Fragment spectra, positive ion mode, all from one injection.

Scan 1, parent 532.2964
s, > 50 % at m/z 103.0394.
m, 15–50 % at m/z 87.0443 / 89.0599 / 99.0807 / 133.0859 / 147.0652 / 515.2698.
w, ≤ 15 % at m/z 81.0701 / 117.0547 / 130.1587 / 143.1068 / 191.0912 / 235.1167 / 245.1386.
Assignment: Ion C22H46NO13+, likely [M+NH4]+ of C22H42O13; structure open. Class: Carboxylic acids and derivatives. Eluted at 4.0 min.
Possible structures for C22H42O13 [M+NH4]+ (probability): O=C(O)CCOCCOCCOCCOCCOCCOCCOCCOCCOCCC(=O)O 0.10 | something else 0.90
Peak assignments: m/z 515.2698 C22H43O13+ (loss of NH3) | m/z 245.1386 C12H21O5+ | m/z 191.0912 C8H15O5+ | m/z 147.0652 C6H11O4+ | m/z 143.1068 C8H15O2+ | m/z 133.0859 C6H13O3+ | m/z 117.0547 C5H9O3+ | m/z 103.0394 C4H7O3+ | m/z 99.0807 C6H11O+ | m/z 89.0599 C4H9O2+ | m/z 87.0443 C4H7O2+ | m/z 81.0701 C6H9+

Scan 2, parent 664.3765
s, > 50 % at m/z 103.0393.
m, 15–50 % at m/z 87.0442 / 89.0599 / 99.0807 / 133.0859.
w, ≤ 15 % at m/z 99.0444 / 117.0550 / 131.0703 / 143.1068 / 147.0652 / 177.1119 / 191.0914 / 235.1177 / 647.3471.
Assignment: Ion C28H58NO16+, likely [M+NH4]+ of C28H54O16; structure open. Class: Carboxylic acids and derivatives. Eluted at 4.2 min.
Possible structures for C28H54O16 [M+NH4]+ (probability): COC(=O)CCOCCOCCOCCOCCOCCOCCOCCOCCOCCOCCOCCOCC(=O)O 0.23 | CC(=O)OCCOCCOCCOCCOCCOCCOCCOCCOCCOCCOCCOCCOCC(=O)O 0.11 | COC(=O)COCCOCCOCCOCCOCCOCCOCCOCCOCCOCCOCCOCC(=O)OC 0.09 | COC(=O)CCOCCOCCOCCOCCOCCOCCOCCOCCOCCOCCOCCOC(=O)OC (in silico) 0.03 | something else 0.54
Peak assignments: m/z 647.3471 C28H55O16+ (loss of NH3) | m/z 235.1177 C10H19O6+ | m/z 191.0914 C8H15O5+ | m/z 177.1119 C8H17O4+ | m/z 147.0652 C6H11O4+ | m/z 143.1068 C8H15O2+ | m/z 133.0859 C6H13O3+ | m/z 131.0703 C6H11O3+ | m/z 117.0550 C5H9O3+ | m/z 103.0393 C4H7O3+ | m/z 99.0807 C6H11O+ | m/z 99.0444 C5H7O2+ | m/z 89.0599 C4H9O2+ | m/z 87.0442 C4H7O2+

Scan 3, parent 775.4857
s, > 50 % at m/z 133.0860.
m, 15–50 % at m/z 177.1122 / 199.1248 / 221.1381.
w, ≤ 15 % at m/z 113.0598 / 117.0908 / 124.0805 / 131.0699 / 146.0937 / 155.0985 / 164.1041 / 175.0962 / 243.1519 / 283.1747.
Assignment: No confident match or formula. Eluted at 4.4 min.

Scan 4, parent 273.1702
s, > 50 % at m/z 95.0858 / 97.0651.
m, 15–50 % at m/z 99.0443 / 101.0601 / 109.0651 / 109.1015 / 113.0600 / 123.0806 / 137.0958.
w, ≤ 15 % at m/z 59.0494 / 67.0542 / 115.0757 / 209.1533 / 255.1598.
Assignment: Ion C14H25O5+, likely [M+H]+ of C14H24O5; structure open. Eluted at 4.5 min.
Peak assignments: m/z 255.1598 C14H23O4+ (loss of H2O) | m/z 209.1533 C13H21O2+ (loss of CH2O2 + H2O) | m/z 137.0958 C9H13O+ | m/z 123.0806 C8H11O+ | m/z 115.0757 C6H11O2+ | m/z 113.0600 C6H9O2+ | m/z 109.1015 C8H13+ | m/z 109.0651 C7H9O+ | m/z 101.0601 C5H9O2+ | m/z 99.0443 C5H7O2+ | m/z 97.0651 C6H9O+ | m/z 95.0858 C7H11+ | m/z 67.0542 C5H7+ | m/z 59.0494 C3H7O+

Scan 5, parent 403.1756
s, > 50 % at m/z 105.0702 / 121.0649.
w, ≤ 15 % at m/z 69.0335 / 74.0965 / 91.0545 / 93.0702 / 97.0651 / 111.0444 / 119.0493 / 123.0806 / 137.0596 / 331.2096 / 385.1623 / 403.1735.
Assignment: Ion C22H27O7+, likely [M+H]+ of C22H26O7; structure open. Eluted at 4.9 min.
Peak assignments: m/z 403.1735 C22H27O7+ precursor | m/z 137.0596 C8H9O2+ | m/z 121.0649 C8H9O+ | m/z 119.0493 C8H7O+ | m/z 105.0702 C8H9+ | m/z 97.0651 C6H9O+ | m/z 93.0702 C7H9+ | m/z 69.0335 C4H5O+

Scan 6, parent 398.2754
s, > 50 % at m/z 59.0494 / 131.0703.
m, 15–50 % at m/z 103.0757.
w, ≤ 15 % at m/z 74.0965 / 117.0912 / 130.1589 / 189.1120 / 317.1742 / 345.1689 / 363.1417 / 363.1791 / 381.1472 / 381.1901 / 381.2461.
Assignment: Ion C18H40NO8+, likely [M+NH4]+ of C18H36O8; structure open. Class: Organooxygen compounds. Eluted at 4.9 min.
Possible structures for C18H36O8 [M+NH4]+ (probability): CC(O)COC(C)COC(C)COC(C)COC(C)COC(C)C(=O)O (in silico) 0.20 | CC(O)COC(C)COC(C)COC(C)C(=O)OC(C)COC(C)CO 0.03 | something else 0.77
Peak assignments: m/z 189.1120 C9H17O4+ | m/z 131.0703 C6H11O3+ | m/z 117.0912 C6H13O2+ | m/z 103.0757 C5H11O2+ | m/z 59.0494 C3H7O+

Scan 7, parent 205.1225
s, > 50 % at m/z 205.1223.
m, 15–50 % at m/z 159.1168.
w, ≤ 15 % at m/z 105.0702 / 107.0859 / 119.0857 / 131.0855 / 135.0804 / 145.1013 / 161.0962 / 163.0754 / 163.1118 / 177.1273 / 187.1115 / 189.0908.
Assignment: Composition C13H17O2+; not identified further. Eluted at 5.0 min.
Peak assignments: m/z 205.1223 C13H17O2+ precursor | m/z 189.0908 C12H13O2+ (loss of CH4) | m/z 187.1115 C13H15O+ (loss of H2O) | m/z 177.1273 C12H17O+ (loss of CO) | m/z 163.1118 C11H15O+ (loss of C2H2O) | m/z 163.0754 C10H11O2+ (loss of C3H6) | m/z 161.0962 C11H13O+ (loss of C2H4O) | m/z 159.1168 C12H15+ (loss of CH2O2) | m/z 145.1013 C11H13+ (loss of C2H4O2) | m/z 135.0804 C9H11O+ (loss of C4H6O) | m/z 131.0855 C10H11+ (loss of C3H6O2) | m/z 119.0857 C9H11+ (loss of C4H6O2) | m/z 107.0859 C8H11+ (loss of C5H6O2) | m/z 105.0702 C8H9+

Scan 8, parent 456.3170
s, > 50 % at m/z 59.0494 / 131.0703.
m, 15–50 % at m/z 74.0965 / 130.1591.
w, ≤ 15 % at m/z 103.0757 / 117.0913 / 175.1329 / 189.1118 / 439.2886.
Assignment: Composition C21H46NO9+; not identified further. Eluted at 5.3 min.
Peak assignments: m/z 439.2886 C21H43O9+ (loss of NH3) | m/z 189.1118 C9H17O4+ | m/z 131.0703 C6H11O3+ | m/z 117.0913 C6H13O2+ | m/z 103.0757 C5H11O2+ | m/z 59.0494 C3H7O+

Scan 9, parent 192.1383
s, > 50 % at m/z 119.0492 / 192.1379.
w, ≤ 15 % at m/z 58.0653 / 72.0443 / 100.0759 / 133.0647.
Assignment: Neutral formula C12H17NO ([M+H]+); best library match DEET, SMILES CCN(CC)C(=O)c1cccc(C)c1. Class: Benzene and substituted derivatives. Eluted at 5.7 min.
Peak assignments: m/z 192.1379 C12H18NO+ precursor | m/z 133.0647 C9H9O+ (loss of C3H9N) | m/z 119.0492 C8H7O+ (piece *C(=O)c1cccc(C)c1) | m/z 100.0759 C5H10NO+ (piece *C(=O)N(CC)CC) | m/z 72.0443 C3H6NO+

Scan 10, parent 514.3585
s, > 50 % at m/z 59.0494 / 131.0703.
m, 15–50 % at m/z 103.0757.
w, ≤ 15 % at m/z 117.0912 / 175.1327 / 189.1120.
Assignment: Ion C24H52NO10+, likely [M+NH4]+ of C24H48O10; structure open. Eluted at 5.7 min.
Possible structures for C24H48O10 [M+NH4]+ (probability): CC(O)COC(C)COC(C)COC(C)COC(C)COC(C)COC(C)COC(C)C(=O)O (in silico) 0.16 | CC(O)COC(C)COC(C)COC(C)C(=O)OC(C)COC(C)COC(C)COC(C)CO 0.08 | CC(O)COC(C)COC(C)COC(C)COC(C)COC(C)COC(C)COCCC(=O)O 0.04 | something else 0.72
Peak assignments: m/z 189.1120 C9H17O4+ | m/z 131.0703 C6H11O3+ | m/z 117.0912 C6H13O2+ | m/z 103.0757 C5H11O2+ | m/z 59.0494 C3H7O+

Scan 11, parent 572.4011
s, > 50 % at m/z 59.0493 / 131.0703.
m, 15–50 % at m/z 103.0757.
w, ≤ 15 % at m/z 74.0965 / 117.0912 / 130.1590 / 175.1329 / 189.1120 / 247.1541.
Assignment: Ion C27H58NO11+, likely [M+NH4]+ of C27H54O11; structure open. Eluted at 6.1 min.
Possible structures for C27H54O11 [M+NH4]+ (probability): CC(O)COC(C)COC(C)COC(C)COC(C)COC(C)COC(C)COC(C)COC(C)C(=O)O (in silico) 0.10 | CC(O)COC(C)COC(C)COC(C)C(=O)OC(C)COC(C)COC(C)COC(C)COC(C)CO 0.08 | CC(O)COC(C)COC(C)COC(C)COC(C)COC(C)COC(C)COC(C)COCCC(=O)O 0.07 | something else 0.75
Peak assignments: m/z 189.1120 C9H17O4+ | m/z 131.0703 C6H11O3+ | m/z 117.0912 C6H13O2+ | m/z 103.0757 C5H11O2+ | m/z 59.0493 C3H7O+

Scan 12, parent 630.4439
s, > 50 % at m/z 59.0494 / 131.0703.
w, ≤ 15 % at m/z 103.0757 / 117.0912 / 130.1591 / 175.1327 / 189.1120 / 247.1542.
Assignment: Ion C30H64NO12+, likely [M+NH4]+ of C30H60O12; structure open. Eluted at 6.5 min.
Possible structures for C30H60O12 [M+NH4]+ (probability): CC(O)COC(C)COC(C)COC(C)COC(C)COC(C)COC(C)COC(C)COC(C)COC(C)C(=O)O (in silico) 0.11 | CC(O)COC(C)COC(C)COC(C)COC(C)COC(C)COC(C)COC(C)COC(C)COCCC(=O)O 0.04 | something else 0.85
Peak assignments: m/z 189.1120 C9H17O4+ | m/z 175.1327 C9H19O3+ | m/z 131.0703 C6H11O3+ | m/z 117.0912 C6H13O2+ | m/z 103.0757 C5H11O2+ | m/z 59.0494 C3H7O+

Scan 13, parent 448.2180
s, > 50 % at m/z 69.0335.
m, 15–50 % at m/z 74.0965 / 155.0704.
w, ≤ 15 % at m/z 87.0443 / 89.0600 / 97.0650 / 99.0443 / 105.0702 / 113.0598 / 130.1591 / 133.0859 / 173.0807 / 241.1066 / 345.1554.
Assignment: Ion formula probably C20H34NO10+. Eluted at 6.9 min.
Peak assignments: m/z 345.1554 C16H25O8+ | m/z 241.1066 C12H17O5+ | m/z 173.0807 C8H13O4+ | m/z 155.0704 C8H11O3+ | m/z 130.1591 C8H20N+ | m/z 113.0598 C6H9O2+ | m/z 105.0702 C8H9+ | m/z 99.0443 C5H7O2+ | m/z 97.0650 C6H9O+ | m/z 89.0600 C4H9O2+ | m/z 87.0443 C4H7O2+ | m/z 74.0965 C4H12N+ | m/z 69.0335 C4H5O+

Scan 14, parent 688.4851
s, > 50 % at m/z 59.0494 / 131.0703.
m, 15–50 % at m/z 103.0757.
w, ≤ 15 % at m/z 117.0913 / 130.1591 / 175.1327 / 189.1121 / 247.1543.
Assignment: Ion C33H70NO13+, likely [M+NH4]+ of C33H66O13; structure open. Class: Organooxygen compounds. Eluted at 7.0 min.
Possible structures for C33H66O13 [M+NH4]+ (probability): CC(O)COC(C)COC(C)COC(C)COC(C)COC(C)COC(C)COC(C)COC(C)COC(C)COC(C)C(=O)O (in silico) 0.10 | CC(O)COC(C)COC(C)COC(C)COC(C)COC(C)COC(C)COC(C)COC(C)COC(C)COCCC(=O)O 0.08 | something else 0.82
Peak assignments: m/z 189.1121 C9H17O4+ | m/z 175.1327 C9H19O3+ | m/z 131.0703 C6H11O3+ | m/z 117.0913 C6H13O2+ | m/z 103.0757 C5H11O2+ | m/z 59.0494 C3H7O+

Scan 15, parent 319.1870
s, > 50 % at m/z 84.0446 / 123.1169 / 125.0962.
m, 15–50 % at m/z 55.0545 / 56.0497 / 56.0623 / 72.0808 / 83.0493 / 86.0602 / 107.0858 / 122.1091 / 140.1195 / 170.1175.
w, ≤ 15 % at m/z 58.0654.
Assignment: Ion formula probably C14H27N2O6+. Another ion of the same compound would help confirm this. Eluted at 7.0 min.
Peak assignments: m/z 170.1175 C9H16NO2+ | m/z 125.0962 C8H13O+ | m/z 123.1169 C9H15+ | m/z 107.0858 C8H11+ | m/z 86.0602 C4H8NO+ | m/z 84.0446 C4H6NO+ | m/z 83.0493 C5H7O+ | m/z 72.0808 C4H10N+ | m/z 58.0654 C3H8N+ | m/z 56.0497 C3H6N+ | m/z 55.0545 C4H7+

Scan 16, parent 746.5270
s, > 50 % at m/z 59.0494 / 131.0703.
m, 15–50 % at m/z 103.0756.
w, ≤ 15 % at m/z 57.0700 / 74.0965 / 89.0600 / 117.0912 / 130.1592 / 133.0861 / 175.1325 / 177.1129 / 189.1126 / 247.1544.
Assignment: Ion C36H76NO14+, likely [M+NH4]+ of C36H72O14; structure open. Class: Organooxygen compounds. Eluted at 7.3 min.
Possible structures for C36H72O14 [M+NH4]+ (probability): CC(O)COC(C)COC(C)COC(C)COC(C)COC(C)COC(C)COC(C)COC(C)COC(C)COC(C)COCCC(=O)O 0.15 | something else 0.85
Peak assignments: m/z 189.1126 C9H17O4+ | m/z 175.1325 C9H19O3+ | m/z 133.0861 C6H13O3+ | m/z 131.0703 C6H11O3+ | m/z 117.0912 C6H13O2+ | m/z 103.0756 C5H11O2+ | m/z 89.0600 C4H9O2+ | m/z 59.0494 C3H7O+ | m/z 57.0700 C4H9+

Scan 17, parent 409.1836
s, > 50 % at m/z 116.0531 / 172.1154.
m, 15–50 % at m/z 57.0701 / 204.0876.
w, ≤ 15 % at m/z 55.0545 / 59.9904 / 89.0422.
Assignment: No confident match or formula. Eluted at 8.2 min.

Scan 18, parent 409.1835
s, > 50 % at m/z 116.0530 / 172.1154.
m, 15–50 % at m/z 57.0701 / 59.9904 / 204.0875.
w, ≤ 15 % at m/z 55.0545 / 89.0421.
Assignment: No annotation. Eluted at 8.4 min.

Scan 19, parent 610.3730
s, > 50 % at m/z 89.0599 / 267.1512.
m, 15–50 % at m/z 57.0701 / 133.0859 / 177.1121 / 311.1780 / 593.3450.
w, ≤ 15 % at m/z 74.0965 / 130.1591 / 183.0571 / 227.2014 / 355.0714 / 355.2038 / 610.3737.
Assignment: Precursor ion composition C29H57NO10P+; no structure assigned. Eluted at 8.6 min.
Peak assignments: m/z 610.3737 C29H57NO10P+ precursor | m/z 593.3450 C29H54O10P+ (loss of NH3) | m/z 311.1780 C17H28O3P+ | m/z 227.2014 C14H27O2+ | m/z 177.1121 C8H17O4+ | m/z 133.0859 C6H13O3+ | m/z 130.1591 C8H20N+ | m/z 89.0599 C4H9O2+ | m/z 74.0965 C4H12N+ | m/z 57.0701 C4H9+

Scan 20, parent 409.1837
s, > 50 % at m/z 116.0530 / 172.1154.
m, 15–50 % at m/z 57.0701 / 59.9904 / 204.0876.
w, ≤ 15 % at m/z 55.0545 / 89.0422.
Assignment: Unknown. Eluted at 8.7 min.

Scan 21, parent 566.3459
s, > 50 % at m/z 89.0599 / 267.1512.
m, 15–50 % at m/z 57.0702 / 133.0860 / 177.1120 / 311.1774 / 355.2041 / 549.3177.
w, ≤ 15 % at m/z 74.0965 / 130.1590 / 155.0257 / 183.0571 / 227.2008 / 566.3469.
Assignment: Precursor ion composition C27H53NO9P+; no structure assigned. Eluted at 8.7 min.
Peak assignments: m/z 566.3469 C27H53NO9P+ precursor | m/z 549.3177 C27H50O9P+ (loss of NH3) | m/z 311.1774 C17H28O3P+ | m/z 227.2008 C14H27O2+ | m/z 177.1120 C8H17O4+ | m/z 133.0860 C6H13O3+ | m/z 130.1590 C8H20N+ | m/z 89.0599 C4H9O2+ | m/z 74.0965 C4H12N+ | m/z 57.0702 C4H9+

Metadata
Source given for the study: Cyanobacteria
Instrument: Q Exactive
Study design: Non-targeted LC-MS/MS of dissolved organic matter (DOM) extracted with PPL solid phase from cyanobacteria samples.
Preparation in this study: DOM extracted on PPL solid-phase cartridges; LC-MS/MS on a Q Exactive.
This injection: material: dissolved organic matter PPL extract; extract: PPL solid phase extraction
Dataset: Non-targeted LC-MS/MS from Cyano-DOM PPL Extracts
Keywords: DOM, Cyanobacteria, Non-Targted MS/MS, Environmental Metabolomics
